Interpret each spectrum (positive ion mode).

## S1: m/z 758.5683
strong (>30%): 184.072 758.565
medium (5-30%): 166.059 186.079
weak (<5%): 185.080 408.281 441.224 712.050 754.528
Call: phosphatidylcholine; PC 34:2; C42H80NO8P; [M+H]+. RT 361 s.
Fragment ions: m/z 184.072 C5H15NO4P+; m/z 758.565 precursor

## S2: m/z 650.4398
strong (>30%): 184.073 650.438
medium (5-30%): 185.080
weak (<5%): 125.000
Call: Ion formula C33H65NO9P+; adduct and structure open. Class: Glycerophospholipids. RT 362 s.
Fragment ions: m/z 184.073 C5H15NO4P+; m/z 185.080 C9H13O4+; m/z 650.438 precursor

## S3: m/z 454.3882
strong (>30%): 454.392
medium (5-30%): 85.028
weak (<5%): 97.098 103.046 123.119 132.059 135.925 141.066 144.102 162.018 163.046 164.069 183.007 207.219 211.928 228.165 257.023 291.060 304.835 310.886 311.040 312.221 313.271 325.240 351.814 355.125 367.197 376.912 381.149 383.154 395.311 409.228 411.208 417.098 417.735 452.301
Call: CAR 20:1, C27H51NO4, [M+H]+; acylcarnitine by its class-specific fragments. RT 366 s.
Fragment ions: m/z 85.028 C4H5O2+; m/z 144.102 C7H14NO2+; m/z 313.271 C19H37O3+; m/z 454.392 precursor

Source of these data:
Sample origin: Mus musculus
Mass spectrometer: maXis
Health: autism spectrum disorder model
Dataset: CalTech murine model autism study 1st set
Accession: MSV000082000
